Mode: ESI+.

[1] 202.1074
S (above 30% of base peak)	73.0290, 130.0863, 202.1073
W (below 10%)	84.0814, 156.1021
Composition C9H16NO4+; not identified further. Likely class: Carboxylic acids and derivatives. tR 815 s.
Annotated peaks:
- 202.1073: C9H16NO4+ (precursor)
- 130.0863: C6H12NO2+ (C3H4O2 lost)
- 73.0290: C3H5O2+

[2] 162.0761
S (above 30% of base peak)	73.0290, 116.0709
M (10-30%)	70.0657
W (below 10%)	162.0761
Composition C6H12NO4+; not identified further. tR 816 s.
Annotated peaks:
- 162.0761: C6H12NO4+ (precursor)
- 116.0709: C5H10NO2+ (CH2O2 lost)
- 73.0290: C3H5O2+ (C3H7NO2 lost)
- 70.0657: C4H8N+ (C2H4O4 lost)

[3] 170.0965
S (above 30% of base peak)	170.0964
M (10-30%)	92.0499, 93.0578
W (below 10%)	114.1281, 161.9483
Composition C12H12N+; not identified further. Likely class: Benzene and substituted derivatives. tR 818 s.
Annotated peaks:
- 170.0964: C12H12N+ (precursor)
- 93.0578: C6H7N+•
- 92.0499: C6H6N+ (C6H6 lost)

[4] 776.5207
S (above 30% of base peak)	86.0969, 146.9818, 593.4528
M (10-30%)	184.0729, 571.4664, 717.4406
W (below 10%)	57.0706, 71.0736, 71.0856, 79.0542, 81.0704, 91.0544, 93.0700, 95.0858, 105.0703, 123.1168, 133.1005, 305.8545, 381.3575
C42H76NNaO8P+; most likely C42H76NO8P as [M+Na]+. No structure assigned. Likely class: Glycerophospholipids. tR 818 s.
Annotated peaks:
- 146.9818: C2H5NaO4P+
- 123.1168: C9H15+
- 105.0703: C8H9+
- 95.0858: C7H11+
- 93.0700: C7H9+
- 91.0544: C7H7+
- 86.0969: C5H12N+
- 81.0704: C6H9+
- 79.0542: C6H7+
- 71.0856: C5H11+
- 57.0706: C4H9+

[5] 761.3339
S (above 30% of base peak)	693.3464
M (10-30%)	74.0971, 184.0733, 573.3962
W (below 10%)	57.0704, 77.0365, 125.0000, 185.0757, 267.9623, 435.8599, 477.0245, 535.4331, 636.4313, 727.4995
Unassigned. tR 821 s.

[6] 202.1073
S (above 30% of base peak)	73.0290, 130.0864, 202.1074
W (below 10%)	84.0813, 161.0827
Composition C9H16NO4+; not identified further. Likely class: Carboxylic acids and derivatives. tR 821 s.
Annotated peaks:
- 202.1074: C9H16NO4+ (precursor)
- 130.0864: C6H12NO2+ (C3H4O2 lost)
- 73.0290: C3H5O2+

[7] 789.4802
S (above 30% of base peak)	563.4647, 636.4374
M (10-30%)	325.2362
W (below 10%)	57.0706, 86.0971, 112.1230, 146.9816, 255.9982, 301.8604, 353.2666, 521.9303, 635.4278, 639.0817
No annotation. tR 822 s.

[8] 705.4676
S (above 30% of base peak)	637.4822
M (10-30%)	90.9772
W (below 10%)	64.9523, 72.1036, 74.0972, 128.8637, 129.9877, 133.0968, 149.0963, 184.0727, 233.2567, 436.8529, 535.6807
Not annotated. tR 823 s.

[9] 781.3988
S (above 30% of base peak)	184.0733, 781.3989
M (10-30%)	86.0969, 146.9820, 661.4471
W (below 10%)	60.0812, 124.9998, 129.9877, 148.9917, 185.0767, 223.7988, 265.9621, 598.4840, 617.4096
No confident match or formula. tR 824 s.

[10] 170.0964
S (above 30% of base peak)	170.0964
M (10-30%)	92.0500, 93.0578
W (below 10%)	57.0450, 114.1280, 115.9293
Composition C12H12N+; not identified further. Likely class: Benzene and substituted derivatives. tR 824 s.
Annotated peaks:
- 170.0964: C12H12N+ (precursor)
- 93.0578: C6H7N+•
- 92.0500: C6H6N+ (C6H6 lost)

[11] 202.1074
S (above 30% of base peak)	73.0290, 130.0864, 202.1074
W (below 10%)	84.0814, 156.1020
Composition C9H16NO4+; not identified further. Likely class: Carboxylic acids and derivatives. tR 827 s.
Annotated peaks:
- 202.1074: C9H16NO4+ (precursor)
- 130.0864: C6H12NO2+ (C3H4O2 lost)
- 73.0290: C3H5O2+

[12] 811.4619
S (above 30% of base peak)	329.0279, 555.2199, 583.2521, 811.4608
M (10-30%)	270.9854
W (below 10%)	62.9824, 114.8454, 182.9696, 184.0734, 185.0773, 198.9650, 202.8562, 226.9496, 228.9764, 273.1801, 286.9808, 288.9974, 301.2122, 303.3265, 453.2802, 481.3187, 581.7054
Unknown. tR 828 s.

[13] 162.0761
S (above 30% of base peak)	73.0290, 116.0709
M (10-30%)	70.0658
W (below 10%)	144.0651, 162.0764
Composition C6H12NO4+; not identified further. tR 828 s.
Annotated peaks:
- 162.0764: C6H12NO4+ (precursor)
- 116.0709: C5H10NO2+ (CH2O2 lost)
- 73.0290: C3H5O2+ (C3H7NO2 lost)
- 70.0658: C4H8N+ (C2H4O4 lost)

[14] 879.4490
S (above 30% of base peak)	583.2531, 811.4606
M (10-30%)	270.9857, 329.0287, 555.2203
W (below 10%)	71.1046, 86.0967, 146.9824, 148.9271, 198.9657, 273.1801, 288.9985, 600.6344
Unassigned. tR 828 s.

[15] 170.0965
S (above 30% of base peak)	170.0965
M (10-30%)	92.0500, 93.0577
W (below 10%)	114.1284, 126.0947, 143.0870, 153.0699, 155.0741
Composition C12H12N+; not identified further. Likely class: Benzene and substituted derivatives. tR 830 s.
Annotated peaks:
- 170.0965: C12H12N+ (precursor)
- 153.0699: C12H9+ (NH3 lost)
- 93.0577: C6H7N+•
- 92.0500: C6H6N+ (C6H6 lost)

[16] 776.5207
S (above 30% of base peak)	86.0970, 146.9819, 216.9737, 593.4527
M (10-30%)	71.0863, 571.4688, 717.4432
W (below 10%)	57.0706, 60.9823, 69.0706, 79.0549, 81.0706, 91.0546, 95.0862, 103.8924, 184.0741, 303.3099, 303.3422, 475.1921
C42H76NNaO8P+; most likely C42H76NO8P as [M+Na]+. No structure assigned. Likely class: Glycerophospholipids. tR 830 s.
Annotated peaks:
- 146.9819: C2H5NaO4P+
- 95.0862: C7H11+
- 91.0546: C7H7+
- 86.0970: C5H12N+
- 81.0706: C6H9+
- 79.0549: C6H7+
- 71.0863: C5H11+
- 69.0706: C5H9+
- 57.0706: C4H9+

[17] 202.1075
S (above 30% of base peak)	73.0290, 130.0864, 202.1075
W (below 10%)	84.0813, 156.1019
Composition C9H16NO4+; not identified further. Likely class: Carboxylic acids and derivatives. tR 832 s.
Annotated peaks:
- 202.1075: C9H16NO4+ (precursor)
- 130.0864: C6H12NO2+ (C3H4O2 lost)
- 73.0290: C3H5O2+

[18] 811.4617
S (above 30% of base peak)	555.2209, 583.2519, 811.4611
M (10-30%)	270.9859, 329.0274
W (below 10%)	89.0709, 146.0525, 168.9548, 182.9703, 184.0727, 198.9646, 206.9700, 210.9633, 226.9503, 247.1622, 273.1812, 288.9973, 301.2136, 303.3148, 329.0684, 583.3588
Not annotated. tR 834 s.

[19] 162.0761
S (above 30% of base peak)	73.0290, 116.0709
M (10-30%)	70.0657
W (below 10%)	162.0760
Composition C6H12NO4+; not identified further. tR 834 s.
Annotated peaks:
- 162.0760: C6H12NO4+ (precursor)
- 116.0709: C5H10NO2+ (CH2O2 lost)
- 73.0290: C3H5O2+ (C3H7NO2 lost)
- 70.0657: C4H8N+ (C2H4O4 lost)

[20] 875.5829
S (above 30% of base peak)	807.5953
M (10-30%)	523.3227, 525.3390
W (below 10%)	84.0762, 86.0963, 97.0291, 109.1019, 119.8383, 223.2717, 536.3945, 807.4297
Unknown. tR 835 s.

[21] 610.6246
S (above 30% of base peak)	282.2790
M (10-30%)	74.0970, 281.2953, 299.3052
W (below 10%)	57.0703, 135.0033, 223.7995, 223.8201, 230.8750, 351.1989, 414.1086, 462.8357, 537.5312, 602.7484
Not annotated. tR 835 s.

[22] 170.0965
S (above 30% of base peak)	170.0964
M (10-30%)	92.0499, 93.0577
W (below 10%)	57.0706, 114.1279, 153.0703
Composition C12H12N+; not identified further. Likely class: Benzene and substituted derivatives. tR 835 s.
Annotated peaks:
- 170.0964: C12H12N+ (precursor)
- 153.0703: C12H9+ (NH3 lost)
- 93.0577: C6H7N+•
- 92.0499: C6H6N+ (C6H6 lost)

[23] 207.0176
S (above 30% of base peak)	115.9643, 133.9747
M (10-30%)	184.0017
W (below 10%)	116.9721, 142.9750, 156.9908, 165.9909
Unassigned. tR 840 s.

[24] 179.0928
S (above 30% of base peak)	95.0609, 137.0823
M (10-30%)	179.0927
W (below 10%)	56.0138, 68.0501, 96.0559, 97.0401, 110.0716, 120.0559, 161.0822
Composition C8H11N4O+; not identified further. tR 844 s.
Annotated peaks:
- 179.0927: C8H11N4O+ (precursor)
- 137.0823: C6H9N4+ (C2H2O lost)
- 120.0559: C6H6N3+ (C2H5NO lost)
- 97.0401: C4H5N2O+ (C4H6N2 lost)
- 95.0609: C5H7N2+ (C3H4N2O lost)
- 68.0501: C4H6N+

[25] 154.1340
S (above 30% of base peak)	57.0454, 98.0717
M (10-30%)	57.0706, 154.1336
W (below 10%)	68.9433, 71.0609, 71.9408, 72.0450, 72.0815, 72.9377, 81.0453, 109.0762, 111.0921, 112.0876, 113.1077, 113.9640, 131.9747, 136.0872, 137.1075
C8H16N3+; most likely C8H15N3 as [M+H]+. No structure assigned. tR 844 s.
Annotated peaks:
- 154.1336: C8H16N3+ (precursor)
- 112.0876: C5H10N3+ (C3H6 lost)
- 111.0921: C6H11N2+ (C2H5N lost)
- 98.0717: C4H8N3+ (C4H8 lost)
- 81.0453: C4H5N2+ (C4H11N lost)
- 72.0815: C4H10N+ (C4H6N2 lost)
- 57.0706: C4H9+ (C4H7N3 lost)
- 57.0454: C2H5N2+ (C6H11N lost)

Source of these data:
Species: Palmaria palmata
Mass spectrometer: Q Exactive HF
Preparation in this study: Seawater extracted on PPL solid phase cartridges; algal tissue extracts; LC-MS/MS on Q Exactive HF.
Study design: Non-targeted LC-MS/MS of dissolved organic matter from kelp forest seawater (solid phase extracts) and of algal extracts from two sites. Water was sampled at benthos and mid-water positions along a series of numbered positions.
Material: algal tissue extract
Setting: kelp forest site 2
Project: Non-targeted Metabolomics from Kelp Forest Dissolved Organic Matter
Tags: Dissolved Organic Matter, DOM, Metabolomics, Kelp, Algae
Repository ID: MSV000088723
